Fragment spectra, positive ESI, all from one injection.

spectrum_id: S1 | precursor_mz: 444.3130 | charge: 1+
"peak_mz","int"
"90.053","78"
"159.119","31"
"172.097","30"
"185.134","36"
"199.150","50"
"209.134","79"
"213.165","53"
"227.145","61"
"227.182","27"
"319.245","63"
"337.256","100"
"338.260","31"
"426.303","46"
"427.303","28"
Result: [M+H-2H2O]+ of Ala-CA (C27H45NO6); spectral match. CC(NC(=O)CCC(C)C1CCC2C3C(O)CC4CC(O)CCC4(C)C3CC(O)C12C)C(=O)O. tR 4.6 min.
Fragment ions: 159.119 C12H15+; 172.097 C8H14NO3+ (*C(C)CCC(=O)NC(C)C(=O)O); 185.134 C14H17+; 199.150 C15H19+; 209.134 C16H17+; 213.165 C16H21+; 227.145 C16H19O+; 227.182 C17H23+; 319.245 C24H31+; 337.256 C24H33O+; 426.303 C27H40NO3+

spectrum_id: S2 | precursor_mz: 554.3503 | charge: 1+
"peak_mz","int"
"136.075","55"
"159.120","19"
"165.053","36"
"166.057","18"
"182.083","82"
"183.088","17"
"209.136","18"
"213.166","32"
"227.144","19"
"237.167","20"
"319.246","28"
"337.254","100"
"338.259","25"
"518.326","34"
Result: Ion formula C33H48NO6+; adduct and structure open. Likely class: Steroids and steroid derivatives. tR 4.7 min.
Fragment ions: 136.075 C8H10NO+; 182.083 C9H12NO3+; 209.136 C16H17+; 213.166 C16H21+; 227.144 C16H19O+; 237.167 C18H21+; 319.246 C24H31+; 337.254 C24H33O+; 518.326 C33H44NO4+

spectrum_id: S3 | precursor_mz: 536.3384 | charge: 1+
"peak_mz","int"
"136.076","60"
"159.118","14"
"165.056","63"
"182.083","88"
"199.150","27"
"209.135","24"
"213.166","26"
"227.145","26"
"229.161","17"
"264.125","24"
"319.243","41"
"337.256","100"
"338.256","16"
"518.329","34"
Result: [M+H-2H2O]+ of Tyr-CA (C33H49NO7); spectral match. CC(CCC(=O)NC(Cc1ccc(O)cc1)C(=O)O)C1CCC2C3C(O)CC4CC(O)CCC4(C)C3CC(O)C12C. tR 4.8 min.
Fragment ions: 136.076 C8H10NO+ tyrosine immonium; 159.118 C12H15+; 165.056 C9H9O3+ (*C(Cc1ccc(O)cc1)C(=O)O); 182.083 C9H12NO3+ (*NC(Cc1ccc(O)cc1)C(=O)O); 199.150 C15H19+; 209.135 C16H17+; 213.166 C16H21+; 227.145 C16H19O+; 229.161 C16H21O+; 264.125 C14H18NO4+ (*C(C)CCC(=O)NC(Cc1ccc(O)cc1)C(=O)O); 319.243 C24H31+; 337.256 C24H33O+; 518.329 C33H44NO4+

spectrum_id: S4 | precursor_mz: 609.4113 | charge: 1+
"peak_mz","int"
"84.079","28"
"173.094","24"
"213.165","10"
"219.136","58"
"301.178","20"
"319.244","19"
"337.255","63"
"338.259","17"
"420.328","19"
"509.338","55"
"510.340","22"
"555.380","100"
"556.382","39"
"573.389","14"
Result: Ion formula C33H57N2O8+; adduct and structure open. Likely class: Steroids and steroid derivatives. tR 4.9 min.
Fragment ions: 173.094 C7H13N2O3+; 213.165 C16H21+; 219.136 C9H19N2O4+; 301.178 C14H25N2O5+; 319.244 C24H31+; 573.389 C33H53N2O6+

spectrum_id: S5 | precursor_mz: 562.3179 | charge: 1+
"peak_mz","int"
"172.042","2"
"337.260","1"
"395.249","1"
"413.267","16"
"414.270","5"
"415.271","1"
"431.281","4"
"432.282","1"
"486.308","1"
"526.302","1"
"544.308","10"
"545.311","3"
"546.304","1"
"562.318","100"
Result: Level 3: C29H49NO6S | [M+Na]+ | Met-CA or isomer | C1(O)CC2CC(O)CCC2(C)C2CC(O)C3(C)C(C(C)CCC(=O)NC(CCSC)C(=O)O)CCC3C12. tR 5.1 min.
Fragment ions: 172.042 C5H11NNaO2S+; 413.267 C24H38NaO4+; 544.308 C29H47NNaO5S+; 562.318 C29H49NNaO6S+ precursor

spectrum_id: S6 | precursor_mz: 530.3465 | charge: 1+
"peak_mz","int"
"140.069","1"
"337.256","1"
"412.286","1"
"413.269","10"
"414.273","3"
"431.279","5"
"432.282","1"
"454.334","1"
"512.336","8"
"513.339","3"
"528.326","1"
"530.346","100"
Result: Level 3: C29H49NO6 | [M+Na]+ | Val-CA or isomer | C1CC(O)CC2CC(O)C3C(CC(O)C4(C)C(C(C)CCC(=O)NC(C(=O)O)C(C)C)CCC34)C12C. tR 5.1 min.
Fragment ions: 140.069 C5H11NNaO2+; 512.336 C29H47NNaO5+; 530.346 C29H49NNaO6+ precursor

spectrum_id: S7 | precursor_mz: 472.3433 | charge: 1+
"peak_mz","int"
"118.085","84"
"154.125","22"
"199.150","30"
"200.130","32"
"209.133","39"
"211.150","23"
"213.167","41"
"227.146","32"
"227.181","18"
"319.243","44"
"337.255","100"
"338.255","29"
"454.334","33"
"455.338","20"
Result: Ion formula C29H46NO4+; adduct and structure open. Likely class: Steroids and steroid derivatives. tR 5.1 min.
Fragment ions: 199.150 C15H19+; 200.130 C10H18NO3+; 209.133 C16H17+; 211.150 C16H19+; 213.167 C16H21+; 227.146 C16H19O+; 227.181 C17H23+; 337.255 C24H33O+; 454.334 C29H44NO3+

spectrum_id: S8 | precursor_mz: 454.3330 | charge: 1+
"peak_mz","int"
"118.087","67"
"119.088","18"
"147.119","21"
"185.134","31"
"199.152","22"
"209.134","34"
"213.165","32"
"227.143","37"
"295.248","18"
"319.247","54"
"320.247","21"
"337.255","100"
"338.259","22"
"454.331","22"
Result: Level 3: related to the [M+H-2H2O]+ ion of Val-CA, CC(C)C(NC(=O)CCC(C)C1CCC2C3C(O)CC4CC(O)CCC4(C)C3CC(O)C12C)C(=O)O, with -H2O (-18.0106 Da). That gives C29H44NO3+. The scaffold is a hypothesis. May be an in-source fragment of S7. tR 5.1 min.
Fragment ions: 118.087 C5H12NO2+; 147.119 C11H15+; 185.134 C14H17+; 209.134 C16H17+; 213.165 C16H21+; 227.143 C16H19O+; 319.247 C24H31+; 337.255 C24H33O+; 454.331 C29H44NO3+ precursor

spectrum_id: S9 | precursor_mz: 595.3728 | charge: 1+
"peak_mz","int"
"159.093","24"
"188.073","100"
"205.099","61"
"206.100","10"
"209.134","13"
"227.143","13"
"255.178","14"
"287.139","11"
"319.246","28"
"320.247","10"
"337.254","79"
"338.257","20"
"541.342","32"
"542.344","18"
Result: [M+H]+ of Trp-CA (C35H50N2O6); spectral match. CC(CCC(=O)NC(Cc1c[nH]c2ccccc12)C(=O)O)C1CCC2C3C(O)CC4CC(O)CCC4(C)C3CC(O)C12C. tR 5.3 min.
Fragment ions: 159.093 C10H11N2+ tryptophan immonium; 188.073 C11H10NO2+ (*C(Cc1c[nH]c2ccccc12)C(=O)O); 205.099 C11H13N2O2+ (*NC(Cc1c[nH]c2ccccc12)C(=O)O); 209.134 C16H17+; 227.143 C16H19O+; 255.178 C18H23O+; 319.246 C24H31+

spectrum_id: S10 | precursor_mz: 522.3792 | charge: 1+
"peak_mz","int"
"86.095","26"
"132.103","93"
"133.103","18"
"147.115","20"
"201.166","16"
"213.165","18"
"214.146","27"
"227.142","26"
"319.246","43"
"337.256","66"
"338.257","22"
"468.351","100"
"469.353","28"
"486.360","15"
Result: [M+H]+ of C30H51NO6: Leucocholic acid, CC(C)CC(NC(=O)CCC(C)C1CCC2C3C(O)CC4CC(O)CCC4(C)C3CC(O)C12C)C(=O)O, or an isomer much like it. Likely class: Steroids and steroid derivatives. tR 5.3 min.
Fragment ions: 132.103 C6H14NO2+; 133.103 C10H13+; 201.166 C15H21+; 213.165 C16H21+; 214.146 C11H20NO3+; 468.351 C30H46NO3+; 486.360 C30H48NO4+
Candidates for C30H51NO6 [M+H]+, with the chance of each: Leucocholic acid, CC(C)CC(NC(=O)CCC(C)C1CCC2C3C(O)CC4CC(O)CCC4(C)C3CC(O)C12C)C(=O)O, p=0.15; Ile-CA, CCC(C)C(NC(=O)CCC(C)C1CCC2C3C(O)CC4CC(O)CCC4(C)C3CC(O)C12C)C(=O)O, p=0.05; not listed, p=0.80

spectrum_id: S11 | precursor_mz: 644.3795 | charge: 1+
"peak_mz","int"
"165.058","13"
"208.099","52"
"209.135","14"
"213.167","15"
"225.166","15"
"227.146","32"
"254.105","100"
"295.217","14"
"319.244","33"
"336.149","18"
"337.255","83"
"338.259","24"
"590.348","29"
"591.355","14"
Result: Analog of Ldopa-ca (CC(CCC(=O)NC(Cc1ccc(O)c(O)c1)C(=O)O)C1CCC2C3C(O)CC4CC(O)CCC4(C)C3CC(O)C12C); mass difference +56.0262, +C3H4O. Likely C36H53NO9, observed as [M+H]+. Treat the relationship as a lead only. tR 5.7 min.
Fragment ions: 208.099 C11H14NO3+; 209.135 C16H17+; 213.167 C16H21+; 225.166 C17H21+; 227.146 C16H19O+; 254.105 C12H16NO5+; 319.244 C24H31+; 336.149 C17H22NO6+; 337.255 C24H33O+; 591.355 C33H51O9+

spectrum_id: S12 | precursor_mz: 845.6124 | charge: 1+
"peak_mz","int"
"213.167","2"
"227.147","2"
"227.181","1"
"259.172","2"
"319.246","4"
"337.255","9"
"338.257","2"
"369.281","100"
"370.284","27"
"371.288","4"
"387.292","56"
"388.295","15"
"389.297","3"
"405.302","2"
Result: Ion formula C50H85O10+; adduct and structure open. Likely class: Steroids and steroid derivatives. tR 6.0 min.
Fragment ions: 337.255 C24H33O+; 369.281 C25H37O2+; 387.292 C25H39O3+
Candidates for C25H42O5 [2M+H]+, with the chance of each: Cholic Acid, Methyl Ester, COC(=O)CCC(C)C1CCC2C3C(O)CC4CC(O)CCC4(C)C3CC(O)C12C, p=0.30; COC(=O)CCC(C)C1CC(O)C2C3C(O)CC4CC(O)CCC4(C)C3CCC12C, p=0.04; COC(=O)CCC(C)C1CCC2C3CCC4(O)CC(O)CCC4(C)C3CC(O)C12C, p=0.03; not listed, p=0.63

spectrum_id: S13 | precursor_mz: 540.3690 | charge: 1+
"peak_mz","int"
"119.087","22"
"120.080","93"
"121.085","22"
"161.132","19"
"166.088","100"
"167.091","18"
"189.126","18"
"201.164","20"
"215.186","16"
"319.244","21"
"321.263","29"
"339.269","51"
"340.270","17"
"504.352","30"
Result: Ion formula C33H50NO5+; adduct and structure open. Likely class: Steroids and steroid derivatives. tR 6.2 min.
Fragment ions: 119.087 C9H11+; 166.088 C9H12NO2+; 201.164 C15H21+; 319.244 C24H31+; 321.263 C24H33+; 339.269 C24H35O+; 504.352 C33H46NO3+

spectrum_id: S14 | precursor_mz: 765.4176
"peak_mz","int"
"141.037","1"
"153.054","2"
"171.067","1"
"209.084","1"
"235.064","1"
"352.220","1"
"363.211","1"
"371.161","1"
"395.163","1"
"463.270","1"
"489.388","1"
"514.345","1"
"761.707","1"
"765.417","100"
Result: Unassigned. tR 6.5 min.

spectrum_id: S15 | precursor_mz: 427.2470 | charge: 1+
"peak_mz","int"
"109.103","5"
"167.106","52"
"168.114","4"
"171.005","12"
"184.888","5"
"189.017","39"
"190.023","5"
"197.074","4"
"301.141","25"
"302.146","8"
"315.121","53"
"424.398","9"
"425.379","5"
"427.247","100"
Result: Likely formula C24H36O5 ([M+Na]+, ion C24H36NaO5+). Likely class: Benzene and substituted derivatives. tR 6.9 min.
Fragment ions: 109.103 C8H13+; 167.106 C8H16NaO2+; 189.017 C8H6NaO4+; 301.141 C16H22NaO4+; 315.121 C16H20NaO5+; 427.247 C24H36NaO5+ precursor
Candidates for C24H36O5 [M+Na]+, with the chance of each: CCCCC(CC)COC(=O)c1ccccc1C(=O)OCC(CC)CCC(C)=O (in silico), p=0.08; 2-O-octanoyl 1-O-octyl benzene-1,2-dicarboxylate, CCCCCCCCOC(=O)c1ccccc1C(=O)OC(=O)CCCCCCC, p=0.05; not listed, p=0.87

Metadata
Acquired on: maXis
Run type: standard
Method: maXis Q-ToF LC-MS/MS
Material: synthetic conjugated bile acid mixture (bile acids CA, CDCA, DCA, HDCA, UDCA, muricholic acids with amino acids)
Data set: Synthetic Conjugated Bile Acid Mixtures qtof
Keywords: bile acids, synthesis, standards
